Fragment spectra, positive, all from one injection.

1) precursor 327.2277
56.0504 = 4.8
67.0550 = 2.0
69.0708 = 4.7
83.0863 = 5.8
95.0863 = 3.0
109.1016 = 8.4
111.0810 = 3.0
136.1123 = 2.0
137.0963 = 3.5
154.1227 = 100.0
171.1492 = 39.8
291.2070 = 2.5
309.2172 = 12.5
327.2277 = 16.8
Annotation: Ion formula C17H31N2O4+; adduct and structure open. (p = 0.99). Collision energy 27.5.
Assigned peaks: m/z 327.2277 precursor; m/z 309.2172 C17H29N2O3+ loss of H2O; m/z 171.1492 C9H19N2O+; m/z 154.1227 C9H16NO+; m/z 109.1016 C8H13+; m/z 83.0863 C6H11+; m/z 69.0708 C5H9+; m/z 56.0504 C3H6N+

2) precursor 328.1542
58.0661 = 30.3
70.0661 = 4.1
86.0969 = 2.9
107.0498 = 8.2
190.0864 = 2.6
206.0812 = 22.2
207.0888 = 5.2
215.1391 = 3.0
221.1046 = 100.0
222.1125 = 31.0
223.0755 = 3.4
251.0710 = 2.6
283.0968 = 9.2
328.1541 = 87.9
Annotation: Ion formula C19H22NO4+; adduct and structure open. (p = 1.00). Collision energy 27.5.
Assigned peaks: m/z 328.1541 precursor; m/z 283.0968 C17H15O4+ loss of C2H7N; m/z 222.1125 C12H16NO3+; m/z 221.1046 C12H15NO3+•; m/z 206.0812 C11H12NO3+; m/z 107.0498 C7H7O+; m/z 70.0661 C4H8N+; m/z 58.0661 C3H8N+

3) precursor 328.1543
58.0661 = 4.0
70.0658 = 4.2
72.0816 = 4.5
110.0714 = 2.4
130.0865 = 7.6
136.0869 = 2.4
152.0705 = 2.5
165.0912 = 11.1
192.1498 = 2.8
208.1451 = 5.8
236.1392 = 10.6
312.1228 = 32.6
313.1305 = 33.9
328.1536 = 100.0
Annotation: Ion formula C19H22NO4+; adduct and structure open. (p = 1.00). Collision energy 27.5.
Structure candidates for C19H21NO4 [M+H]+, most likely first: 0.07 COc1cc2c(cc1OC)C1CC(=O)C3=C(CCCC3=O)N1CC2; 0.07 COc1ccc(C2=NCCc3cc(OC)c(OC)cc32)cc1OC; 0.06 COc1cc2c(cc1OC)C1CCc3cc(O)c(O)cc3N1CC2 (in silico); 0.80 not listed
Assigned peaks: m/z 328.1536 precursor; m/z 313.1305 C18H19NO4+•; m/z 312.1228 C18H18NO4+ loss of CH4; m/z 165.0912 C10H13O2+; m/z 152.0705 C8H10NO2+; m/z 130.0865 C6H12NO2+; m/z 72.0816 C4H10N+; m/z 70.0658 C4H8N+; m/z 58.0661 C3H8N+

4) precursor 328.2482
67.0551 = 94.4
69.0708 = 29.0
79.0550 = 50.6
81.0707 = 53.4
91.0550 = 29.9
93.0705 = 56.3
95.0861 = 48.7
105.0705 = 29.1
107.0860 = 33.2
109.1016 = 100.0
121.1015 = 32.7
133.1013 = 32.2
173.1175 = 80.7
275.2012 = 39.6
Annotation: Ion C18H34NO4+, likely [M+NH4]+ of C18H30O4; structure open. (p = 0.95). Collision energy 27.5.
Assigned peaks: m/z 275.2012 C18H27O2+ loss of 2 H2O + NH3; m/z 173.1175 C9H17O3+; m/z 133.1013 C10H13+; m/z 121.1015 C9H13+; m/z 109.1016 C8H13+; m/z 107.0860 C8H11+; m/z 105.0705 C8H9+; m/z 95.0861 C7H11+; m/z 93.0705 C7H9+; m/z 91.0550 C7H7+; m/z 81.0707 C6H9+; m/z 79.0550 C6H7+; m/z 69.0708 C5H9+; m/z 67.0551 C5H7+

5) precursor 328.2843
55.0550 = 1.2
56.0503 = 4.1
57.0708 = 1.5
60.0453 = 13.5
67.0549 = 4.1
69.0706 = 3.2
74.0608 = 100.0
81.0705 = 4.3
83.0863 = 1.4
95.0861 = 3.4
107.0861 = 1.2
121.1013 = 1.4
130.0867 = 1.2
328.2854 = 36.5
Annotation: Ion formula C19H38NO3+; adduct and structure open. (p = 1.00). Collision energy 27.5.
Assigned peaks: m/z 328.2854 precursor; m/z 81.0705 C6H9+; m/z 74.0608 C3H8NO+; m/z 67.0549 C5H7+; m/z 60.0453 C2H6NO+; m/z 56.0503 C3H6N+

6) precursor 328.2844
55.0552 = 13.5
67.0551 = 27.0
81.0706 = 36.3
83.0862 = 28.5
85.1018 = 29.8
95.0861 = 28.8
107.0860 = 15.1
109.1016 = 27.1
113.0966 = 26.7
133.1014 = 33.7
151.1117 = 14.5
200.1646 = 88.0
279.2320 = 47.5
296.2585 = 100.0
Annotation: Ion formula C19H38NO3+; adduct and structure open. (p = 0.99). Collision energy 27.5.
Assigned peaks: m/z 296.2585 C18H34NO2+ loss of CH4O; m/z 279.2320 C18H31O2+ loss of CH7NO; m/z 200.1646 C11H22NO2+; m/z 151.1117 C10H15O+; m/z 133.1014 C10H13+; m/z 113.0966 C7H13O+; m/z 109.1016 C8H13+; m/z 107.0860 C8H11+; m/z 95.0861 C7H11+; m/z 85.1018 C6H13+; m/z 83.0862 C6H11+; m/z 81.0706 C6H9+; m/z 67.0551 C5H7+; m/z 55.0552 C4H7+

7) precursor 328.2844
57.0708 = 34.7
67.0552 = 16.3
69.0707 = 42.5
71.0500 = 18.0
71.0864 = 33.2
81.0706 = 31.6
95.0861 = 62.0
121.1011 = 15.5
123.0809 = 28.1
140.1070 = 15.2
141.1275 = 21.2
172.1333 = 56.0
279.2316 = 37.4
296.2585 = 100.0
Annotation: Ion formula C19H38NO3+; adduct and structure open. (p = 1.00). Collision energy 27.5.
Assigned peaks: m/z 296.2585 C18H34NO2+ loss of CH4O; m/z 279.2316 C18H31O2+ loss of CH7NO; m/z 172.1333 C9H18NO2+; m/z 141.1275 C9H17O+; m/z 140.1070 C8H14NO+; m/z 123.0809 C8H11O+; m/z 121.1011 C9H13+; m/z 95.0861 C7H11+; m/z 81.0706 C6H9+; m/z 71.0864 C5H11+; m/z 71.0500 C4H7O+; m/z 69.0707 C5H9+; m/z 67.0552 C5H7+; m/z 57.0708 C4H9+

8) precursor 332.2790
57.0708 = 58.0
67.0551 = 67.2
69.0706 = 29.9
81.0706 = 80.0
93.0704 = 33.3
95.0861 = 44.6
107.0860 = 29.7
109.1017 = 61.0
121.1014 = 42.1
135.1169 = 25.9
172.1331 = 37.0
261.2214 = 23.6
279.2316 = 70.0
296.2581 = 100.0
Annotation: Ion formula C18H38NO4+; adduct and structure open. Likely class: Fatty Acyls. (p = 0.95). Collision energy 27.5.
Assigned peaks: m/z 296.2581 C18H34NO2+ loss of 2 H2O; m/z 279.2316 C18H31O2+ loss of 2 H2O + NH3; m/z 261.2214 C18H29O+ loss of H9NO3; m/z 172.1331 C9H18NO2+; m/z 135.1169 C10H15+; m/z 121.1014 C9H13+; m/z 109.1017 C8H13+; m/z 107.0860 C8H11+; m/z 95.0861 C7H11+; m/z 93.0704 C7H9+; m/z 81.0706 C6H9+; m/z 69.0706 C5H9+; m/z 67.0551 C5H7+; m/z 57.0708 C4H9+

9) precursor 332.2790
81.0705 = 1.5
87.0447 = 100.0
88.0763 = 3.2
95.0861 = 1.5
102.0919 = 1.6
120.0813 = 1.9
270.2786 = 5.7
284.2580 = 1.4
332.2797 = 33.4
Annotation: Tentative composition C18H38NO4+. (p = 0.65). Collision energy 27.5.
Assigned peaks: m/z 332.2797 precursor; m/z 270.2786 C17H36NO+ loss of CH2O3; m/z 87.0447 C4H7O2+

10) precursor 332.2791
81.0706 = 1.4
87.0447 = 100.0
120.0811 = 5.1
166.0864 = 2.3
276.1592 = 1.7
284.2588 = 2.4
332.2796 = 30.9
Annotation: Tentative composition C18H38NO4+. (p = 0.51). Collision energy 27.5.
Assigned peaks: m/z 332.2796 precursor; m/z 120.0811 C8H10N+; m/z 87.0447 C4H7O2+

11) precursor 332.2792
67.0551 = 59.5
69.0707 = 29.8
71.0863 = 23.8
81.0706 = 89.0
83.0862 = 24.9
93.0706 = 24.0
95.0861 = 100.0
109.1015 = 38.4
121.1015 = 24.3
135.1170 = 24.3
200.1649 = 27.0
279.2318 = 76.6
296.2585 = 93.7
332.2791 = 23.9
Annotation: Ion formula C18H38NO4+; adduct and structure open. (p = 1.00). Collision energy 27.5.
Assigned peaks: m/z 332.2791 precursor; m/z 296.2585 C18H34NO2+ loss of 2 H2O; m/z 279.2318 C18H31O2+ loss of 2 H2O + NH3; m/z 200.1649 C11H22NO2+; m/z 135.1170 C10H15+; m/z 121.1015 C9H13+; m/z 109.1015 C8H13+; m/z 95.0861 C7H11+; m/z 93.0706 C7H9+; m/z 83.0862 C6H11+; m/z 81.0706 C6H9+; m/z 71.0863 C5H11+; m/z 69.0707 C5H9+; m/z 67.0551 C5H7+

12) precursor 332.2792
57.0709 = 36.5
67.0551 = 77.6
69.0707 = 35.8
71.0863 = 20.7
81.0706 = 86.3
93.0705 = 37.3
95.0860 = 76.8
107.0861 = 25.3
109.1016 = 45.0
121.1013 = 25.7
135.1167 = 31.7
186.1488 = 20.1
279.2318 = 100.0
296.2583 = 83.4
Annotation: Ion formula C18H38NO4+; adduct and structure open. (p = 0.95). Collision energy 27.5.
Assigned peaks: m/z 296.2583 C18H34NO2+ loss of 2 H2O; m/z 279.2318 C18H31O2+ loss of 2 H2O + NH3; m/z 186.1488 C10H20NO2+; m/z 135.1167 C10H15+; m/z 121.1013 C9H13+; m/z 109.1016 C8H13+; m/z 107.0861 C8H11+; m/z 95.0860 C7H11+; m/z 93.0705 C7H9+; m/z 81.0706 C6H9+; m/z 71.0863 C5H11+; m/z 69.0707 C5H9+; m/z 67.0551 C5H7+; m/z 57.0709 C4H9+

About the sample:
Species named by the depositors: Astragalus membranaceus
Acquired on: Q Exactive
Project: Reference metabolome of Astragalus membranaceus, several tissues, redundant spectra removed
